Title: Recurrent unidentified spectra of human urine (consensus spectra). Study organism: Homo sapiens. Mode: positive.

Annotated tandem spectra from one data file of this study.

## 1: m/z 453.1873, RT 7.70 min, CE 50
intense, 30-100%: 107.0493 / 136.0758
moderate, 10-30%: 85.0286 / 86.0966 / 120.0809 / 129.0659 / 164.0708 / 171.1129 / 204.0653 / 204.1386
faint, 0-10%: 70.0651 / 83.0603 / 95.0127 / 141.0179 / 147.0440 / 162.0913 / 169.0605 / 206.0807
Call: Likely formula C21H28N2O9 ([M+H]+, ion C21H29N2O9+).
Peak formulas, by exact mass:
  70.0651 C4H8N+
  83.0603 C4H7N2+
  85.0286 C4H5O2+
  86.0966 C5H12N+
  95.0127 C5H3O2+
  107.0493 C7H7O+
  120.0809 C8H10N+
  129.0659 C5H9N2O2+
  136.0758 C8H10NO+
  141.0179 C6H5O4+
  147.0440 C9H7O2+
  162.0913 C10H12NO+
  164.0708 C9H10NO2+
  169.0605 C7H9N2O3+
  171.1129 C8H15N2O2+
  204.0653 C11H10NO3+
  204.1386 C13H18NO+
  206.0807 C11H12NO3+
Ranked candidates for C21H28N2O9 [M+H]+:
  CC(C)CC1NC(=O)C(Cc2ccc(OC3OC(C(=O)O)C(O)C(O)C3O)cc2)NC1=O (in silico), p=21%
  not listed, p=79%

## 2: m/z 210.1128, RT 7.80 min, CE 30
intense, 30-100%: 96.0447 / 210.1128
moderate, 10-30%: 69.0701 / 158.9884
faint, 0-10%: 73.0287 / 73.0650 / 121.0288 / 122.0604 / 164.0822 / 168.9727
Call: Ion formula probably C11H16NO3+.
Peak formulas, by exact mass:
  69.0701 C5H9+
  73.0287 C3H5O2+
  73.0650 C4H9O+
  96.0447 C5H6NO+
  121.0288 C7H5O2+ loss of C4H11NO
  122.0604 C7H8NO+ loss of C4H8O2
  210.1128 C11H16NO3+ precursor
Ranked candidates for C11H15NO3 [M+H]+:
  6-(4-oxo-1-pyridinyl)hexanoic acid, O=C(O)CCCCCn1ccc(=O)cc1, p=11%
  6-pyridin-3-yloxyhexanoic acid, O=C(O)CCCCCOc1cccnc1, p=5%
  not listed, p=84%

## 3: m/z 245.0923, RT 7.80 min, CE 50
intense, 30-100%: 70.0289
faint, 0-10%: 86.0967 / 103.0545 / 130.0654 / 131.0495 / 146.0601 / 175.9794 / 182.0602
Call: The ion is C13H13N2O3+.
Peak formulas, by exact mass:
  70.0289 C3H4NO+
  103.0545 C8H7+
  130.0654 C9H8N+
  146.0601 C9H8NO+ loss of C4H5NO2

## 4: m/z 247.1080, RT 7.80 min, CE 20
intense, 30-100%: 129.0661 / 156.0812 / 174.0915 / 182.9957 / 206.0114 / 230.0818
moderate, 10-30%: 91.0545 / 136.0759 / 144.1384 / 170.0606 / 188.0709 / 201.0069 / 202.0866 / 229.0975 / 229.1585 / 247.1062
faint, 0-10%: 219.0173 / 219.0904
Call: Likely formula C13H14N2O3 ([M+H]+, ion C13H15N2O3+).
Peak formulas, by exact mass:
  91.0545 C7H7+
  129.0661 C5H9N2O2+
  136.0759 C8H10NO+
  156.0812 C11H10N+ loss of C2H5NO3
  170.0606 C11H8NO+ loss of C2H7NO2
  174.0915 C11H12NO+ loss of C2H3NO2
  188.0709 C11H10NO2+ loss of C2H5NO
  202.0866 C12H12NO2+ loss of CH3NO
  229.0975 C13H13N2O2+ loss of H2O
  230.0818 C13H12NO3+ loss of NH3
  247.1062 C13H15N2O3+ precursor
Ranked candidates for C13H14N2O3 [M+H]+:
  O=C(O)C1Cc2c([nH]c3ccccc23)C(CO)N1, p=6%
  Antineoplaston A10, O=C1CCC(NC(=O)Cc2ccccc2)C(=O)N1, p=5%
  N-Acetyltryptophan, CC(=O)NC(Cc1c[nH]c2ccccc12)C(=O)O, p=4%
  not listed, p=85%

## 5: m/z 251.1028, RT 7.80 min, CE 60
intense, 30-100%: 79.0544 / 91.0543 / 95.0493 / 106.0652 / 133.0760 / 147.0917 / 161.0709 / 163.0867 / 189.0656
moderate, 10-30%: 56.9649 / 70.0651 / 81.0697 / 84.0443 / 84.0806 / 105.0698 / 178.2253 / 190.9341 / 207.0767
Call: Likely formula C12H14N2O4 ([M+H]+, ion C12H15N2O4+).
Peak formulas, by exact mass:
  70.0651 C4H8N+
  79.0544 C6H7+
  81.0697 C6H9+
  84.0443 C4H6NO+
  84.0806 C5H10N+
  91.0543 C7H7+
  95.0493 C6H7O+
  105.0698 C8H9+
  106.0652 C7H8N+
  133.0760 C8H9N2+
  147.0917 C9H11N2+
  161.0709 C9H9N2O+ loss of C3H6O3
  163.0867 C9H11N2O+ loss of C3H4O3
  189.0656 C10H9N2O2+ loss of C2H6O2
  207.0767 C10H11N2O3+ loss of C2H4O

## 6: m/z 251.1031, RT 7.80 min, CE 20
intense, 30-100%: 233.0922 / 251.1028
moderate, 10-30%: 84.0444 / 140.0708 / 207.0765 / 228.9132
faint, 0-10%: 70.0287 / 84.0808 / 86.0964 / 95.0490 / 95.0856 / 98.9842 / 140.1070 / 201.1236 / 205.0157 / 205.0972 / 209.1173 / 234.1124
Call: Likely formula C12H14N2O4 ([M+H]+, ion C12H15N2O4+).
Peak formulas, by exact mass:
  70.0287 C3H4NO+
  84.0444 C4H6NO+
  84.0808 C5H10N+
  95.0490 C6H7O+
  95.0856 C7H11+
  140.0708 C7H10NO2+
  205.0972 C11H13N2O2+ loss of CH2O2
  207.0765 C10H11N2O3+ loss of C2H4O
  233.0922 C12H13N2O3+ loss of H2O
  251.1028 C12H15N2O4+ precursor

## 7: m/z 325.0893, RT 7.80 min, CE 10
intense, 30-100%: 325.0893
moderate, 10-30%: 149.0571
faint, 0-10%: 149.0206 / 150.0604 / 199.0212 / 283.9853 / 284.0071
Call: Likely formula C13H18O8 ([M+Na]+, ion C13H18NaO8+).
Peak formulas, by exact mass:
  149.0206 C6H6NaO3+
  149.0571 C7H10NaO2+
  199.0212 C6H8NaO6+
  325.0893 C13H18NaO8+ precursor

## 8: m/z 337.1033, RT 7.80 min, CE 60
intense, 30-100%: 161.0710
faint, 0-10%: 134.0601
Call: Ion formula probably C15H17N2O7+.
Peak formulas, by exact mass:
  134.0601 C8H8NO+
  161.0710 C9H9N2O+

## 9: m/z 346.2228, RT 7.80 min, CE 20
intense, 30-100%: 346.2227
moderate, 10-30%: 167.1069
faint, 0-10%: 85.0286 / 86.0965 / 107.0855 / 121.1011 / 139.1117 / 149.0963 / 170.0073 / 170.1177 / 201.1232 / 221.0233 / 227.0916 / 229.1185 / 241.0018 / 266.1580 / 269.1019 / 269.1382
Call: Level 3: CAR 10:1;O2 | C17H31NO6 | [M+H]+.
Peak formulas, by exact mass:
  85.0286 C4H5O2+
  86.0965 C5H12N+
  107.0855 C8H11+
  121.1011 C9H13+
  139.1117 C9H15O+
  149.0963 C10H13O+
  167.1069 C10H15O2+
  170.1177 C9H16NO2+
  269.1382 C14H21O5+ loss of C3H11NO
  346.2227 C17H32NO6+ precursor

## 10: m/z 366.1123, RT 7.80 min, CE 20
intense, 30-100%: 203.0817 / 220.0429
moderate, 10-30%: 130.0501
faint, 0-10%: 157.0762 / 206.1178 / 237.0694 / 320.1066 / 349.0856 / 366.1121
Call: Ion formula probably C16H20N3O5S+.
Peak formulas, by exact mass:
  130.0501 C5H8NO3+
  157.0762 C10H9N2+
  203.0817 C11H11N2O2+
  206.1178 C12H16NO2+
  220.0429 C11H10NO2S+
  237.0694 C11H13N2O2S+
  320.1066 C15H18N3O3S+ loss of CH2O2
  349.0856 C16H17N2O5S+ loss of NH3
  366.1121 C16H20N3O5S+ precursor
Ranked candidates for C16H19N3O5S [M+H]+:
  CC(=O)NC(CSC(c1c[nH]c2ccccc12)C(N)C(=O)O)C(=O)O (in silico), p=17%
  not listed, p=83%

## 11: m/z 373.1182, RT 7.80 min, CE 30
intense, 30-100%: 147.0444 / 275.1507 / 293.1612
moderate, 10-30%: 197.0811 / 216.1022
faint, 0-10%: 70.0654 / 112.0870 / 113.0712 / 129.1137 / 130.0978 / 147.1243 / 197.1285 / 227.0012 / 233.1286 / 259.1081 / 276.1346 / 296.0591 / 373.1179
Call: Likely formula C14H20N4O6S ([M+H]+, ion C14H21N4O6S+). Class: Cinnamic acids and derivatives.
Peak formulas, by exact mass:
  70.0654 C4H8N+
  113.0712 C5H9N2O+
  129.1137 C5H13N4+
  147.0444 C9H7O2+
  197.0811 C10H13O4+
  197.1285 C10H17N2O2+
  216.1022 C13H14NO2+
  227.0012 C9H7O5S+
  275.1507 C14H19N4O2+ loss of H2O4S
  276.1346 C14H18N3O3+ loss of H3NO3S
  293.1612 C14H21N4O3+ loss of SO3
  373.1179 C14H21N4O6S+ precursor

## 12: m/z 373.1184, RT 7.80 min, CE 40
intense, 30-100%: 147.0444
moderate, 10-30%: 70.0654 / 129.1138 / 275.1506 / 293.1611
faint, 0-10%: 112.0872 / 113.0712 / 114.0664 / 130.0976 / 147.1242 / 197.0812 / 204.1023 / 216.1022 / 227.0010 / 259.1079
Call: Likely formula C14H20N4O6S ([M+H]+, ion C14H21N4O6S+). Class: Cinnamic acids and derivatives.
Peak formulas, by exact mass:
  70.0654 C4H8N+
  112.0872 C5H10N3+
  113.0712 C5H9N2O+
  114.0664 C4H8N3O+
  129.1138 C5H13N4+
  147.0444 C9H7O2+
  197.0812 C10H13O4+
  204.1023 C12H14NO2+
  216.1022 C13H14NO2+
  227.0010 C9H7O5S+
  275.1506 C14H19N4O2+ loss of H2O4S
  293.1611 C14H21N4O3+ loss of SO3

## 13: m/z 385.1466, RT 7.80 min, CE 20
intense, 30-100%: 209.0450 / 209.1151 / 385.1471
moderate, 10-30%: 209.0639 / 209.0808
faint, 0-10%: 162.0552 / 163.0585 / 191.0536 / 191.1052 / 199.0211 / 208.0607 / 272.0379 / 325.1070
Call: Likely formula C16H26O9 ([M+Na]+, ion C16H26NaO9+).
Peak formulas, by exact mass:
  191.0536 C5H12NaO6+
  209.0450 C10H9O5+
  209.0808 C11H13O4+
  209.1151 C10H18NaO3+
  385.1471 C16H26NaO9+ precursor

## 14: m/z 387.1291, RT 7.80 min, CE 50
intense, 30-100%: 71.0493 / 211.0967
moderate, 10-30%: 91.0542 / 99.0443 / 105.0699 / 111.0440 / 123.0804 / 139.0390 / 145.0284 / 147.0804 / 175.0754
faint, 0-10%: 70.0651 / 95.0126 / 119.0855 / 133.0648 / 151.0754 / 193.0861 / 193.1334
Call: Likely formula C17H22O10 ([M+H]+, ion C17H23O10+).
Peak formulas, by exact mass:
  71.0493 C4H7O+
  91.0542 C7H7+
  95.0126 C5H3O2+
  99.0443 C5H7O2+
  105.0699 C8H9+
  111.0440 C6H7O2+
  119.0855 C9H11+
  123.0804 C8H11O+
  133.0648 C9H9O+
  139.0390 C7H7O3+
  145.0284 C9H5O2+
  147.0804 C10H11O+
  151.0754 C9H11O2+
  175.0754 C11H11O2+
  193.0861 C11H13O3+
  211.0967 C11H15O4+

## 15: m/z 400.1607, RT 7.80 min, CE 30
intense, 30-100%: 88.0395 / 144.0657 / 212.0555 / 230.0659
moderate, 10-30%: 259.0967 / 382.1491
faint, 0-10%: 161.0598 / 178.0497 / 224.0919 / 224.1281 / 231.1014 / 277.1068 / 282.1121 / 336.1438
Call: Ion formula probably C18H26NO9+.
Peak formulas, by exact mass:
  88.0395 C3H6NO2+
  144.0657 C6H10NO3+
  212.0555 C9H10NO5+
  224.0919 C11H14NO4+
  224.1281 C12H18NO3+
  230.0659 C9H12NO6+
  259.0967 C15H15O4+
  277.1068 C15H17O5+
  282.1121 C17H16NO3+
  336.1438 C17H22NO6+ loss of CH2O2 + H2O
  382.1491 C18H24NO8+ loss of H2O

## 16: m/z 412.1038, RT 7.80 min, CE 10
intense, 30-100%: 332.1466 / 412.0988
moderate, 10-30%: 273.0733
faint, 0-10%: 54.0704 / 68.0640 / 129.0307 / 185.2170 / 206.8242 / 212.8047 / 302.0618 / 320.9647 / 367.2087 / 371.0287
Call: The ion is C16H23NNaO8S+. Another ion of the same compound would help confirm this.
Peak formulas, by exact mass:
  129.0307 C7H6NaO+
  273.0733 C13H14NaO5+
  332.1466 C16H23NNaO5+ loss of SO3

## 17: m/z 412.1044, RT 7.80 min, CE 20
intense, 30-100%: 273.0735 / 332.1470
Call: The ion is C16H23NNaO8S+. Another ion of the same compound would help confirm this.
Peak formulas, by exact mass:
  273.0735 C13H14NaO5+
  332.1470 C16H23NNaO5+ loss of SO3

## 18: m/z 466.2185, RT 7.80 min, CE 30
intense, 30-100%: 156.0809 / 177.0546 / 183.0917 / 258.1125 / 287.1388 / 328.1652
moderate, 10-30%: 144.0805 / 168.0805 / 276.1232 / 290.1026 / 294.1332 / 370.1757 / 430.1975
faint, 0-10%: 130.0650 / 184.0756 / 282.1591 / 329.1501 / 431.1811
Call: Likely formula C22H31N3O8 ([M+H]+, ion C22H32N3O8+).
Peak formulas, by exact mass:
  130.0650 C9H8N+
  144.0805 C10H10N+
  156.0809 C11H10N+
  168.0805 C12H10N+
  177.0546 C10H9O3+
  183.0917 C12H11N2+
  184.0756 C12H10NO+
  258.1125 C15H16NO3+
  276.1232 C15H18NO4+
  287.1388 C16H19N2O3+
  290.1026 C15H16NO5+
  294.1332 C15H20NO5+
  328.1652 C18H22N3O3+
  329.1501 C18H21N2O4+
  370.1757 C20H24N3O4+ loss of C2H8O4
  430.1975 C22H28N3O6+ loss of 2 H2O
  431.1811 C22H27N2O7+ loss of H2O + NH3

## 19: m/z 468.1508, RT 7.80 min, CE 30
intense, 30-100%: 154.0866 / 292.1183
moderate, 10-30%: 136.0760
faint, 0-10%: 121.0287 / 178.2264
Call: The ion is C21H26NO11+.
Peak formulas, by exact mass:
  136.0760 C8H10NO+
  154.0866 C8H12NO2+
  292.1183 C15H18NO5+

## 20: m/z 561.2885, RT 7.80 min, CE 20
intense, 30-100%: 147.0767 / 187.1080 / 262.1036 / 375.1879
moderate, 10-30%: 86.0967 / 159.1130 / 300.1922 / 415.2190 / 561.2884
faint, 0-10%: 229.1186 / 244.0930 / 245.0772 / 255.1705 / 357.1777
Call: Likely formula C23H40N6O10 ([M+H]+, ion C23H41N6O10+).
Peak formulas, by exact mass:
  86.0967 C5H12N+
  147.0767 C5H11N2O3+
  159.1130 C7H15N2O2+
  187.1080 C8H15N2O3+
  245.0772 C9H13N2O6+
  255.1705 C13H23N2O3+
  262.1036 C9H16N3O6+
  300.1922 C14H26N3O4+
  357.1777 C15H25N4O6+
  375.1879 C15H27N4O7+
  415.2190 C18H31N4O7+
  561.2884 C23H41N6O10+ precursor

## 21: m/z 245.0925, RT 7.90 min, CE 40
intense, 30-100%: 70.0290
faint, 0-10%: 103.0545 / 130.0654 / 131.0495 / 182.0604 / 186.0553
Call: The ion is C13H13N2O3+.
Peak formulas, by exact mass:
  70.0290 C3H4NO+
  130.0654 C9H8N+
  131.0495 C9H7O+
  182.0604 C12H8NO+ loss of CH5NO2

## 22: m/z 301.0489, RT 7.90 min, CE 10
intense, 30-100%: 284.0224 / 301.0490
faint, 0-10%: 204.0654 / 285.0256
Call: Likely formula C11H12N2O6S ([M+H]+, ion C11H13N2O6S+).
Peak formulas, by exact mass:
  204.0654 C11H10NO3+ loss of H3NO3S
  284.0224 C11H10NO6S+ loss of NH3
  301.0490 C11H13N2O6S+ precursor
Ranked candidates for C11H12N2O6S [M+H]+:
  NC(Cc1c[nH]c2ccc(OS(=O)(=O)O)cc12)C(=O)O (in silico), p=13%
  NC(Cc1c[nH]c2cc(OS(=O)(=O)O)ccc12)C(=O)O (in silico), p=3%
  not listed, p=84%

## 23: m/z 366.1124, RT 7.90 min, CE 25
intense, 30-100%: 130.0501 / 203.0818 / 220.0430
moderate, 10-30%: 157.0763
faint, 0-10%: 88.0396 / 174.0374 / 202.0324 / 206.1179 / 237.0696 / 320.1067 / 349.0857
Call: Ion formula probably C16H20N3O5S+.
Peak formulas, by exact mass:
  88.0396 C3H6NO2+
  130.0501 C5H8NO3+
  157.0763 C10H9N2+
  174.0374 C10H8NS+
  202.0324 C11H8NOS+
  203.0818 C11H11N2O2+
  206.1179 C12H16NO2+
  220.0430 C11H10NO2S+
  237.0696 C11H13N2O2S+
  349.0857 C16H17N2O5S+ loss of NH3
Ranked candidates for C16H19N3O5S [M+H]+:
  CC(=O)NC(CSC(c1c[nH]c2ccccc12)C(N)C(=O)O)C(=O)O (in silico), p=17%
  not listed, p=83%

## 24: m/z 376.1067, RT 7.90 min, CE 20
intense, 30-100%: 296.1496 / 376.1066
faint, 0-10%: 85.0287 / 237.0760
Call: Ion formula probably C15H22NO8S+.
Peak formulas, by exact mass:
  85.0287 C4H5O2+
  296.1496 C15H22NO5+ loss of SO3
  376.1066 C15H22NO8S+ precursor

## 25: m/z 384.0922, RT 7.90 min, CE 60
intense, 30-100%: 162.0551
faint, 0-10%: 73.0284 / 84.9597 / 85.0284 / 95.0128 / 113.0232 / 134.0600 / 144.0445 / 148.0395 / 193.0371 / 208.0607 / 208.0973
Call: Likely formula C16H17NO10 ([M+H]+, ion C16H18NO10+). Class: Organooxygen compounds.
Peak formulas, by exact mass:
  85.0284 C4H5O2+
  95.0128 C5H3O2+
  134.0600 C8H8NO+
  144.0445 C9H6NO+
  162.0551 C9H8NO2+
  208.0607 C10H10NO4+
  208.0973 C11H14NO3+

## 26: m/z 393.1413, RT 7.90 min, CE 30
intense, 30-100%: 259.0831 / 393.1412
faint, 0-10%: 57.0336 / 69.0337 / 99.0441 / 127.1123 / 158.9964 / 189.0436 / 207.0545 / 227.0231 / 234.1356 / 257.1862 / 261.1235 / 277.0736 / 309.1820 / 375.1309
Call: Likely formula C17H20N4O7 ([M+H]+, ion C17H21N4O7+). Class: Pteridines and derivatives.
Peak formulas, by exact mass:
  57.0336 C3H5O+
  99.0441 C5H7O2+
  127.1123 C8H15O+
  259.0831 C12H11N4O3+
  375.1309 C17H19N4O6+ loss of H2O
  393.1412 C17H21N4O7+ precursor
Ranked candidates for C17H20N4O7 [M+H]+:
  Cc1cc2nc3c(=O)[nH]c(=O)nc-3n(CC(O)C(O)C(O)CO)c2cc1CO, p=19%
  Riboflavol, Cc1cc2nc3c(=O)n(O)c(=O)nc-3n(CC(O)C(O)C(O)CO)c2cc1C, p=16%
  Cc1cc2c(nc3c(=O)[nH]c(=O)nc-3n2CC(O)C(O)C(O)CO)c(O)c1C (in silico), p=9%
  Cc1cc2c(cc1C)[n+]([O-])c1c(=O)[nH]c(=O)nc-1n2CC(O)C(O)C(O)CO, p=5%
  Cc1cc2nc3c(=O)[nH]c(=O)nc-3n(CC(O)C(O)C(O)CO)c2c(O)c1C (in silico), p=4%
  not listed, p=47%

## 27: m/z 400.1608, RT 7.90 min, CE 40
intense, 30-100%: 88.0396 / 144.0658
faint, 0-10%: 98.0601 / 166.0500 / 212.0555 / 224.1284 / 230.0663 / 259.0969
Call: Ion formula probably C18H26NO9+.
Peak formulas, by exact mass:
  88.0396 C3H6NO2+
  144.0658 C6H10NO3+
  212.0555 C9H10NO5+
  230.0663 C9H12NO6+
  259.0969 C15H15O4+

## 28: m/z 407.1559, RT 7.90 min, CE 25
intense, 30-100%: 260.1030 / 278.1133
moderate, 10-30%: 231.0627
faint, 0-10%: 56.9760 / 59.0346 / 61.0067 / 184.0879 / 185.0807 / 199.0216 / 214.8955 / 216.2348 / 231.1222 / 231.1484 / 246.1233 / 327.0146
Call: The ion is C18H23N4O7+. Possibly formed in the source.
Peak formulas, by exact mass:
  185.0807 C9H13O4+
  231.1222 C11H19O5+
  246.1233 C13H16N3O2+
  260.1030 C13H14N3O3+
  278.1133 C13H16N3O4+

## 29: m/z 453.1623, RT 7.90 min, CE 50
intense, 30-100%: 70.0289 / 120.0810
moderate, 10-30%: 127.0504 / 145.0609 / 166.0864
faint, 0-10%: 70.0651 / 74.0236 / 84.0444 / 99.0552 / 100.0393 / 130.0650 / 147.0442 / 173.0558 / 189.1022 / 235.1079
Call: The ion is C19H25N4O9+. Class: Polypeptides.
Peak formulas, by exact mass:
  70.0289 C3H4NO+
  99.0552 C4H7N2O+
  120.0810 C8H10N+
  127.0504 C5H7N2O2+
  145.0609 C5H9N2O3+
  147.0442 C9H7O2+
  166.0864 C9H12NO2+
  173.0558 C6H9N2O4+
  189.1022 C11H13N2O+
  235.1079 C12H15N2O3+
